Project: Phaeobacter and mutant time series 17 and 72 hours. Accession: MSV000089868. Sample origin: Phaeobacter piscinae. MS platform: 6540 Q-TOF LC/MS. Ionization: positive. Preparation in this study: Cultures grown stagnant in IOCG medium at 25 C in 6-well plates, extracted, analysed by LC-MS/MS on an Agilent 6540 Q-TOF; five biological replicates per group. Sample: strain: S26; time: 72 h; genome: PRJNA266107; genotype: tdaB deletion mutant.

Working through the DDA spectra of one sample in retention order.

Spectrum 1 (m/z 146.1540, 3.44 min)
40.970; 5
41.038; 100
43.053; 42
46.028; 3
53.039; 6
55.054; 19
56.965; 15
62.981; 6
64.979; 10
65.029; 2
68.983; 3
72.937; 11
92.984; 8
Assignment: The ion is C8H20NO+. Confidence 1.00.
Annotated peaks: 41.038 = C3H5+; 43.053 = C3H7+; 53.039 = C4H5+ loss of C4H15NO; 55.054 = C4H7+ loss of C4H13NO

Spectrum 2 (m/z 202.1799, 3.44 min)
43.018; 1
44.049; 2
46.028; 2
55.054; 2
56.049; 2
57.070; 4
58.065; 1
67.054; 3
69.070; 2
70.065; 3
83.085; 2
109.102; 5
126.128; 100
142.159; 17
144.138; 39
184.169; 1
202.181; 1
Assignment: The ion is C11H24NO2+. Confidence 0.99.
Annotated peaks: 109.102 = C8H13+ loss of C3H11NO2; 126.128 = C8H16N+ loss of C3H8O2; 142.159 = C9H20N+ loss of C2H4O2; 144.138 = C8H18NO+ loss of C3H6O; 202.181 = precursor

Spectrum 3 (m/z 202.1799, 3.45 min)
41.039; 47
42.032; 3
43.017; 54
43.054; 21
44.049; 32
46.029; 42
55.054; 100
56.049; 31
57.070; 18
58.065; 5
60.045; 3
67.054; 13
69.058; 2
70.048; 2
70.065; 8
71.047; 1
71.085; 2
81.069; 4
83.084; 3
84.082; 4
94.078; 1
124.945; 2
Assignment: Ion C11H24NO2+, likely [M+H]+ of C11H23NO2; structure open. Confidence 0.91.
Annotated peaks: 41.039 = C3H5+; 43.017 = C2H3O+; 43.054 = C3H7+; 44.049 = C2H6N+; 46.029 = CH4NO+; 55.054 = C4H7+; 56.049 = C3H6N+; 57.070 = C4H9+; 58.065 = C3H8N+; 67.054 = C5H7+; 70.065 = C4H8N+; 81.069 = C6H9+; 84.082 = C5H10N+

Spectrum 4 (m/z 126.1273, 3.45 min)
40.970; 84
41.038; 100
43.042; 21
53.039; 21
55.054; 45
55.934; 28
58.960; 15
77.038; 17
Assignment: The ion is C8H16N+. Confidence 0.99.
Annotated peaks: 41.038 = C3H5+ loss of C5H11N; 53.039 = C4H5+ loss of C4H11N; 55.054 = C4H7+ loss of C4H9N

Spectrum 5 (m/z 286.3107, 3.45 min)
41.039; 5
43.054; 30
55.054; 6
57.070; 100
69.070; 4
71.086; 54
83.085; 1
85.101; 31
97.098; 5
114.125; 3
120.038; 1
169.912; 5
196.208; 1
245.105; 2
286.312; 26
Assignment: The ion is C18H40NO+. Confidence 1.00.
Annotated peaks: 41.039 = C3H5+; 43.054 = C3H7+; 55.054 = C4H7+; 57.070 = C4H9+; 69.070 = C5H9+; 71.086 = C5H11+; 85.101 = C6H13+; 286.312 = precursor

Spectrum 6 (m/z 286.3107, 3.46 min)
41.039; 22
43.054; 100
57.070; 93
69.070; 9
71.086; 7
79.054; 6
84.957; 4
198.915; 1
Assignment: The ion is C18H40NO+. Confidence 0.93.
Annotated peaks: 41.039 = C3H5+; 43.054 = C3H7+; 57.070 = C4H9+; 69.070 = C5H9+; 71.086 = C5H11+

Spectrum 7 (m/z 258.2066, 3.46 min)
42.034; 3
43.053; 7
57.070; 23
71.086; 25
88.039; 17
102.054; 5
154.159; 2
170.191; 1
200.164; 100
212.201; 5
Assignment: Level 3: related to the [M+H]+ ion of a known compound, CCCCCCCCNC(COC(C)=O)C(=O)O, with +CH2 -O (-1.9793 Da). Ion C14H28NO3+, neutral C14H27NO3. The formula is firmer than the structure.
Annotated peaks: 57.070 = C4H9+; 71.086 = C5H11+; 88.039 = C3H6NO2+; 102.054 = C4H8NO2+; 154.159 = C10H20N+; 170.191 = C11H24N+ loss of C3H4O3; 200.164 = C11H22NO2+ loss of C3H6O; 212.201 = C13H26NO+ loss of CH2O2

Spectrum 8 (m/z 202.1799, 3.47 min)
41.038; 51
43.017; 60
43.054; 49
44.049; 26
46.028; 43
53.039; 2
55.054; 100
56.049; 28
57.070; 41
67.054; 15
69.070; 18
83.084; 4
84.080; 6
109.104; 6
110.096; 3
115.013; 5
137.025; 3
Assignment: Ion C11H24NO2+, likely [M+H]+ of C11H23NO2; structure open. Confidence 0.91.
Annotated peaks: 41.038 = C3H5+; 43.017 = C2H3O+; 43.054 = C3H7+; 44.049 = C2H6N+; 46.028 = CH4NO+; 55.054 = C4H7+; 56.049 = C3H6N+; 57.070 = C4H9+; 67.054 = C5H7+; 69.070 = C5H9+; 84.080 = C5H10N+

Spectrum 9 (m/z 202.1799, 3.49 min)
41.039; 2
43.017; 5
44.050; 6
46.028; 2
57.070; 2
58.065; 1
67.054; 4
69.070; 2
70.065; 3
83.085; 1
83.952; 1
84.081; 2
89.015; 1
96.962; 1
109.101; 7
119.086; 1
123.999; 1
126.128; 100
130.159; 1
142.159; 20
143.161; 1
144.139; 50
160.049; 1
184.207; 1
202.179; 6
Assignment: Ion C11H24NO2+, likely [M+H]+ of C11H23NO2; structure open. Confidence 0.96.
Annotated peaks: 43.017 = C2H3O+; 44.050 = C2H6N+; 109.101 = C8H13+ loss of C3H11NO2; 126.128 = C8H16N+ loss of C3H8O2; 142.159 = C9H20N+ loss of C2H4O2; 144.139 = C8H18NO+ loss of C3H6O; 202.179 = precursor

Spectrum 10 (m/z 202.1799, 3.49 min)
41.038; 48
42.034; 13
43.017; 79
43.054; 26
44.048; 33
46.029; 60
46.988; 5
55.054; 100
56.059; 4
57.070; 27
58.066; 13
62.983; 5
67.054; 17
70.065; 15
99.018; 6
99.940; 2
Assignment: Ion C11H24NO2+, likely [M+H]+ of C11H23NO2; structure open. Confidence 0.90.
Annotated peaks: 41.038 = C3H5+; 42.034 = C2H4N+; 43.017 = C2H3O+; 43.054 = C3H7+; 44.048 = C2H6N+; 46.029 = CH4NO+; 55.054 = C4H7+; 57.070 = C4H9+; 58.066 = C3H8N+; 67.054 = C5H7+; 70.065 = C4H8N+

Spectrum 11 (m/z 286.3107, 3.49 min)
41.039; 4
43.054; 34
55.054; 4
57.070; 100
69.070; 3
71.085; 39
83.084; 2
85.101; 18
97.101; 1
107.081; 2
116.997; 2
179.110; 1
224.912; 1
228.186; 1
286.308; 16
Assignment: The ion is C18H40NO+. Confidence 1.00.
Annotated peaks: 43.054 = C3H7+; 57.070 = C4H9+; 71.085 = C5H11+; 85.101 = C6H13+; 286.308 = precursor

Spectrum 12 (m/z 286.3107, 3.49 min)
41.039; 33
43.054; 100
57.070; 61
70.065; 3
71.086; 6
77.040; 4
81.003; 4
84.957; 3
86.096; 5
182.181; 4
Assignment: The ion is C18H40NO+. Confidence 0.93.
Annotated peaks: 41.039 = C3H5+; 43.054 = C3H7+; 57.070 = C4H9+; 71.086 = C5H11+; 86.096 = C5H12N+

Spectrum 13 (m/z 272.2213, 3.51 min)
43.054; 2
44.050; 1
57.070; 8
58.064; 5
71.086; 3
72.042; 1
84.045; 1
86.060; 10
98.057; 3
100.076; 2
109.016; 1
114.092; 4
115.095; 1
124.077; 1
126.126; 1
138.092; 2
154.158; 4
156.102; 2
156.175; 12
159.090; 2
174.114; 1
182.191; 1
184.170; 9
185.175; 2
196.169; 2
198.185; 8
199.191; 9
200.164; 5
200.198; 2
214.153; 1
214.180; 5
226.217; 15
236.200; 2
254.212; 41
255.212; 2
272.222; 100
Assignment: The ion is C15H30NO3+. Confidence 1.00.
Annotated peaks: 43.054 = C3H7+; 57.070 = C4H9+; 71.086 = C5H11+; 86.060 = C4H8NO+; 100.076 = C5H10NO+; 138.092 = C8H12NO+; 154.158 = C10H20N+; 156.175 = C10H22N+; 184.170 = C11H22NO+ loss of C4H8O2; 196.169 = C12H22NO+ loss of C3H8O2; 198.185 = C12H24NO+ loss of C3H6O2; 200.164 = C11H22NO2+ loss of C4H8O; 214.180 = C12H24NO2+ loss of C3H6O; 226.217 = C14H28NO+ loss of CH2O2; 254.212 = C15H28NO2+ loss of H2O; 272.222 = precursor

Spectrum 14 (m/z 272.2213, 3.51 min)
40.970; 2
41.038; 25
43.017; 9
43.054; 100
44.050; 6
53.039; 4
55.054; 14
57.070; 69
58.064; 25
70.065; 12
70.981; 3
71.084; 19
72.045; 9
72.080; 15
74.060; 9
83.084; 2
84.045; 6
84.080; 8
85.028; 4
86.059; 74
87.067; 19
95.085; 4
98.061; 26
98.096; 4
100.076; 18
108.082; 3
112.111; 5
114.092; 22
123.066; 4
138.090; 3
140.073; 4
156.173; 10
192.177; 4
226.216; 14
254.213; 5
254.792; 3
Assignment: Ion C15H30NO3+, likely [M+H]+ of C15H29NO3; structure open. Confidence 0.97.
Annotated peaks: 41.038 = C3H5+; 43.017 = C2H3O+; 43.054 = C3H7+; 44.050 = C2H6N+; 53.039 = C4H5+; 55.054 = C4H7+; 57.070 = C4H9+; 58.064 = C3H8N+; 70.065 = C4H8N+; 72.045 = C3H6NO+; 72.080 = C4H10N+; 74.060 = C3H8NO+; 84.045 = C4H6NO+; 84.080 = C5H10N+; 85.028 = C4H5O2+; 86.059 = C4H8NO+; 98.061 = C5H8NO+; 98.096 = C6H12N+; 100.076 = C5H10NO+; 112.111 = C7H14N+; 114.092 = C6H12NO+; 226.216 = C14H28NO+ loss of CH2O2

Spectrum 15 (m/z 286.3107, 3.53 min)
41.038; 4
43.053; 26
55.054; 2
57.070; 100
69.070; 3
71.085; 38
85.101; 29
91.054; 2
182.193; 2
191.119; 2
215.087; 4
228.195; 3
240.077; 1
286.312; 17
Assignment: The ion is C18H40NO+. Confidence 0.99.
Annotated peaks: 43.053 = C3H7+; 57.070 = C4H9+; 71.085 = C5H11+; 85.101 = C6H13+; 286.312 = precursor

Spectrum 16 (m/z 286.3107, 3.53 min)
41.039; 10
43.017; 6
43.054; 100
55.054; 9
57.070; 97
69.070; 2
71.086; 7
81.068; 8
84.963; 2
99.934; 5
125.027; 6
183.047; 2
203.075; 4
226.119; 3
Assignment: The ion is C18H40NO+. Confidence 0.93.
Annotated peaks: 41.039 = C3H5+; 43.017 = C2H3O+; 43.054 = C3H7+; 55.054 = C4H7+; 57.070 = C4H9+; 71.086 = C5H11+

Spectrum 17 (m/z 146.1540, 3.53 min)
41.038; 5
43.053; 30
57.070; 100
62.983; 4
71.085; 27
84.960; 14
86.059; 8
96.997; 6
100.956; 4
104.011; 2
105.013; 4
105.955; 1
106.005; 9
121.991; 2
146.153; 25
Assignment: The ion is C8H20NO+. Class: Organonitrogen compounds. Confidence 1.00.
Annotated peaks: 41.038 = C3H5+; 43.053 = C3H7+; 57.070 = C4H9+ loss of C4H11NO; 71.085 = C5H11+ loss of C3H9NO; 146.153 = precursor

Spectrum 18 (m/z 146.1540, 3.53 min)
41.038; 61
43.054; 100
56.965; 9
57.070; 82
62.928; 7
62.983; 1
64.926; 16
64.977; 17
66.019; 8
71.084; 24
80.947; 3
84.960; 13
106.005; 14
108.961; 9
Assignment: The ion is C8H20NO+. Confidence 1.00.
Annotated peaks: 41.038 = C3H5+; 43.054 = C3H7+; 57.070 = C4H9+ loss of C4H11NO; 71.084 = C5H11+ loss of C3H9NO
